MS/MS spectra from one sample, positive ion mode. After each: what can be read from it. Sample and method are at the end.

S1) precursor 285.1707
285.170[38] precursor,231.141[52],221.151[43],204.147[67],203.143[296] C14H19O+
201.130[54] C14H17O+,189.130[56],185.134[82] C14H17+,179.107[89] C11H15O2+,175.151[70]
175.113[103] C12H15O+,171.118[59] C13H15+,170.113[40],163.113[216] C11H15O+,162.136[49]
161.132[244],160.121[97],159.117[999] C12H15+,159.083[59],157.102[38]
149.097[61] C10H13O+,147.118[59] C11H15+,147.081[75] C10H11O+,145.103[74],144.095[41]
135.083[48],133.102[105] C10H13+,123.082[67] C8H11O+,121.102[163] C9H13+,120.087[47]
119.086[479] C9H11+,115.076[124] C6H11O2+,107.086[96] C8H11+,105.071[96] C8H9+,95.086[82] C7H11+
93.069[156] C7H9+
ID: Composition C15H25O5+; not identified further. (p = 1.00). Retention time: 4.2 min.

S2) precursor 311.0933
311.091[92] precursor,309.180[40],293.082[74] C18H13O4+,275.073[70] C18H11O3+,266.087[77]
265.086[192] C17H13O3+,249.085[42],248.078[176],247.075[999] C17H11O2+,245.071[39]
239.102[44],237.091[174] C16H13O2+,231.081[44] C17H11O+,223.080[46],221.099[41]
219.081[101] C16H11O+,211.074[69],210.070[57],209.101[84],203.089[41]
194.120[47],191.083[62],173.060[52] C11H9O2+,167.084[39],166.090[70]
145.064[119] C10H9O+,131.086[48] C10H11+,126.091[79],107.088[40],107.050[192] C7H7O+
96.046[78],84.083[48],83.084[41]
ID: Ion C18H15O5+, likely [M+H]+ of C18H14O5; structure open. (p = 0.92). Retention time: 4.3 min.

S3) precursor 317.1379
282.122[41],281.118[252] C18H17O3+,264.109[49],263.106[266] C18H15O2+,256.190[52]
246.104[42],240.110[39],239.109[201] C16H15O2+,237.093[45] C16H13O2+,225.090[72] C15H13O2+
224.081[40],221.094[41],220.087[38],211.111[51],205.081[39]
188.075[35],187.076[308] C12H11O2+,180.074[91],179.071[365] C10H11O3+,162.063[72]
161.060[498] C10H9O2+,159.083[132],149.061[35],146.065[43],145.065[457] C10H9O+
134.069[66],133.065[999] C9H9O+,131.084[48],131.049[83] C9H7O+,130.087[45]
108.053[63],107.050[713] C7H7O+,105.072[64],95.087[35],95.051[39]
79.055[35]
ID: Ion C18H21O5+, likely [M+H]+ of C18H20O5; structure open. (p = 0.93). Retention time: 4.4 min.

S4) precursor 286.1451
261.045[48],245.067[32],242.115[34],225.091[92] C15H13O2+,207.080[37]
197.061[54] C13H9O2+,193.091[83],171.007[32],151.081[34],149.095[45]
147.082[37],138.090[59],136.076[37],122.067[49],121.065[999] C8H9O+
120.085[33],115.056[32],108.054[41],107.050[366] C7H7O+,105.046[46]
103.055[84] C8H7+,93.069[112] C7H9+,91.054[33]
ID: Composition C17H20NO3+; not identified further. (p = 1.00). Retention time: 4.4 min.

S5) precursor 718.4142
718.414[244] precursor,644.386[89],643.377[199] C34H51N4O8+,619.345[91] C30H47N6O8+,545.317[109]
544.312[188],527.302[103],526.302[218],516.318[95],473.279[296]
472.278[999] C21H38N5O7+,431.226[125] C17H31N6O7+,413.220[120],398.250[201],397.246[450]
389.230[134],371.220[228],369.250[227],332.161[98],300.192[91]
299.179[151],298.177[869],288.192[107] C13H26N3O4+,281.170[177],280.167[476] C14H22N3O3+
270.183[142] C13H24N3O3+,252.170[107],247.145[394] C14H19N2O2+,219.151[283] C13H19N2O+,213.159[134]
185.093[430] C8H13N2O3+,180.103[113] C10H14NO2+,175.109[101] C7H15N2O3+,167.082[270] C8H11N2O2+,157.098[120] C7H13N2O2+
120.081[129] C8H10N+
ID: Ion C35H56N7O9+, likely [M+H]+ of C35H55N7O9; structure open. Likely class: Polypeptides. (p = 0.95). Retention time: 4.5 min.
Ranked candidates for C35H55N7O9 [M+H]+: CC(C)CC(NC(=O)C(CO)NC(=O)C1CCCN1C(=O)C(Cc1ccccc1)NC(=O)C(N)C(C)C)C(=O)NC(C(=O)NCC(=O)O)C(C)C (in silico), p=14% | none of these, p=86%

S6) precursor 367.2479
331.229[133] C21H31O3+,322.177[323],313.217[391],295.204[262],287.201[134] C19H27O2+
273.184[405] C18H25O2+,271.206[306] C19H27O+,255.173[178],253.196[247] C19H25+,227.179[188]
225.163[152],213.164[330],211.148[238],199.148[157] C15H19+,187.148[179]
185.132[159] C14H17+,183.119[130],173.133[220] C13H17+,171.117[313] C13H15+,169.103[145] C13H13+
163.112[297] C11H15O+,159.117[427] C12H15+,157.102[215] C12H13+,149.097[149] C10H13O+,147.118[240] C11H15+
145.102[999] C11H13+,143.087[169] C11H11+,135.117[166] C10H15+,133.102[350] C10H13+,131.086[497] C10H11+
121.102[249] C9H13+,119.086[332] C9H11+,107.086[212] C8H11+,105.070[293] C8H9+,95.086[189] C7H11+
93.071[164]
ID: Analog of Alfaxalone (CC(=O)C1CCC2C3CCC4CC(O)CCC4(C)C3C(=O)CC12C); mass difference +34.0055, +H2O2. So [M+H]+ of C21H34O5. The formula is firmer than the structure. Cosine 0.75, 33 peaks. Retention time: 4.7 min.

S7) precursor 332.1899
255.159[345] C14H23O4+,237.148[261] C14H21O3+,219.137[671],209.154[459] C13H21O2+,201.127[713] C14H17O+
195.140[162] C12H19O2+,191.143[766] C13H19O+,183.117[200] C14H15+,177.128[147] C12H17O+,174.137[152]
173.134[999] C13H17+,163.150[179] C12H19+,159.117[557] C12H15+,157.102[276] C12H13+,149.133[594] C11H17+
147.117[198] C11H15+,145.101[202] C11H13+,137.096[145] C9H13O+,135.116[217],135.081[579] C9H11O+
133.100[122],133.065[144] C9H9O+,131.086[388] C10H11+,123.082[188] C8H11O+,121.102[138] C9H13+
121.065[281] C8H9O+,119.086[129] C9H11+,117.070[123] C9H9+,109.103[134],107.087[296] C8H11+
107.050[169] C7H7O+,105.070[240] C8H9+,95.087[405] C7H11+,93.070[302] C7H9+,91.053[118]
81.071[247] C6H9+
ID: Composition C16H30NO4S+; not identified further. (p = 0.90). Retention time: 4.8 min.

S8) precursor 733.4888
425.211[62],351.247[34],350.242[109],349.239[510] C21H33O4+,333.227[30]
332.230[170],331.227[999] C21H31O3+,329.186[42],315.232[33],314.220[130]
313.217[553] C21H29O2+,305.214[77],303.231[43],296.210[57],295.207[170] C21H27O+
290.223[73],289.218[449] C19H29O2+,287.202[124] C19H27O2+,285.223[96] C20H29O+,273.220[67]
273.182[36],272.207[41],271.205[201] C19H27O+,269.190[107] C19H25O+,267.210[39]
254.200[32],253.196[80] C19H25+,251.179[30],227.180[30],193.123[31]
182.119[31],180.103[96],173.132[34],161.134[33],159.115[28]
147.117[39]
ID: Composition C42H69O10+; not identified further. (p = 0.96). Retention time: 5.1 min.

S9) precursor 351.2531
333.244[324] C21H33O3+,315.233[749] C21H31O2+,289.217[735] C19H29O2+,273.221[481],271.206[349] C19H27O+
255.211[413] C19H27+,253.194[224],247.205[243],229.196[794] C17H25+,227.181[260]
201.163[260] C15H21+,193.123[355] C12H17O2+,189.164[284] C14H21+,187.148[263] C14H19+,179.108[220]
175.148[584] C13H19+,173.133[549] C13H17+,163.148[260] C12H19+,161.133[511] C12H17+,159.118[538] C12H15+
157.102[272] C12H13+,149.133[623] C11H17+,147.118[999] C11H15+,145.102[554] C11H13+,135.117[670] C10H15+
133.101[834] C10H13+,131.086[416] C10H11+,123.118[384] C9H15+,121.101[728] C9H13+,119.086[571] C9H11+
109.102[400] C8H13+,107.086[734] C8H11+,105.071[463] C8H9+,95.086[438],93.071[372]
81.072[227]
ID: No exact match. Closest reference: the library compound, C=CC1(C)CC(O)C2(CCC3C(C)(C(=O)O)CCCC3(C)C2=O)C1 ([M+H]+ 335.2217), shifted by +16.0313 (+CH4). Likely C21H34O4, observed as [M+H]+. Treat the relationship as a lead only. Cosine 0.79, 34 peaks. Retention time: 5.3 min.

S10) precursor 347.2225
347.223[999] precursor,329.210[151],311.201[122] C21H27O2+,287.202[233] C19H27O2+,270.196[95]
269.191[295] C19H25O+,251.180[81] C19H23+,241.160[94] C17H21O+,229.159[101] C16H21O+,227.180[77] C17H23+
225.164[98] C17H21+,215.142[83],213.163[100],211.150[131] C16H19+,189.127[98]
185.132[131] C14H17+,183.116[97],180.102[120],173.134[99] C13H17+,173.097[77] C12H13O+
171.118[115] C13H15+,161.099[92],159.119[135],157.102[124] C12H13+,147.118[137] C11H15+
145.101[140] C11H13+,143.086[77] C11H11+,135.117[129] C10H15+,133.103[122],131.087[87] C10H11+
121.101[184] C9H13+,119.087[142],107.086[145] C8H11+,95.087[72],85.066[169] C5H9O+
81.071[87] C6H9+
ID: Ion C21H31O4+, likely [M+H]+ of C21H30O4; structure open. (p = 0.82). Retention time: 5.4 min.
Ranked candidates for C21H30O4 [M+H]+: 17alpha-hydroxy-5alpha-pregnan-3,11,20-trione, CC(=O)C1(O)CCC2C3CCC4CC(=O)CCC4(C)C3C(=O)CC21C, p=10% | 21-hydroxy-5beta-pregnane-3,11,20-trione, CC12CC(=O)C3C(CCC4CC(=O)CCC43C)C1CCC2C(=O)CO, p=7% | CC(=O)OC1CCC2(C)C(C1)C(=O)CC1C3CC(=O)CC3(C)CCC12, p=3% | none of these, p=80%

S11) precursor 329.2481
329.247[263] precursor,266.250[108],256.215[143],255.212[999] C19H27+,253.196[117] C19H25+
238.254[288],228.176[101],219.138[114] C14H19O2+,205.121[98],201.166[97]
199.147[92],193.124[251] C12H17O2+,187.147[192],175.149[253] C13H19+,173.133[482] C13H17+
167.104[84],163.150[98] C12H19+,161.133[755] C12H17+,160.122[106],159.117[383] C12H15+
149.133[218] C11H17+,147.118[840] C11H15+,146.107[93],145.103[520] C11H13+,135.119[286]
133.103[437],131.087[170],121.101[302] C9H13+,119.087[354] C9H11+,117.070[84] C9H9+
109.102[195] C8H13+,107.086[319] C8H11+,105.071[320],95.087[170] C7H11+,93.071[157] C7H9+
81.072[144]
ID: Composition C22H33O2+; not identified further. Likely class: Steroids and steroid derivatives. (p = 1.00). Retention time: 5.6 min.

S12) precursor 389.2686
373.274[189],356.264[96],355.263[999],353.247[282] C24H33O2+,337.253[240]
335.237[219] C24H31O+,255.211[154] C19H27+,241.161[101],239.182[96] C18H23+,227.180[145] C17H23+
213.165[150] C16H21+,199.149[125] C15H19+,197.134[131] C15H17+,195.137[93],187.148[101] C14H19+
185.132[141] C14H17+,177.128[152] C12H17O+,175.150[103],175.112[111] C12H15O+,173.132[240] C13H17+
161.133[278] C12H17+,159.118[567] C12H15+,157.102[184] C12H13+,149.132[106] C11H17+,147.117[283] C11H15+
145.102[247] C11H13+,143.087[110] C11H11+,135.117[240] C10H15+,133.101[286] C10H13+,131.085[96] C10H11+
121.102[236] C9H13+,119.085[120] C9H11+,109.102[143] C8H13+,107.086[153] C8H11+,105.073[113]
95.086[139] C7H11+
ID: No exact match. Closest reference: 1beta,3alpha,7alpha-Trihydroxy-5beta-cholan-24-oic Acid, CC(CCC(=O)O)C1CCC2C3C(O)CC4CC(O)CC(O)C4(C)C3CCC12C ([M+H-2H2O]+ 373.2737), shifted by +15.9949 (+O). That gives C24H37O4+. Suggests an extra oxygen (hydroxylated or oxidized form). The formula is firmer than the structure. Retention time: 5.6 min.

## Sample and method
Source: Rattus norvegicus
MS platform: impact
Preparation in this study: Cecal contents weighed and extracted with added solvent in deep-well plate; C18 reversed-phase UHPLC, Bruker maXis Impact, positive mode LC-MS/MS.
Material: cecal content
Method: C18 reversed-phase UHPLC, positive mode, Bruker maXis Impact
Tags: GNPS, Metabolomics
MassIVE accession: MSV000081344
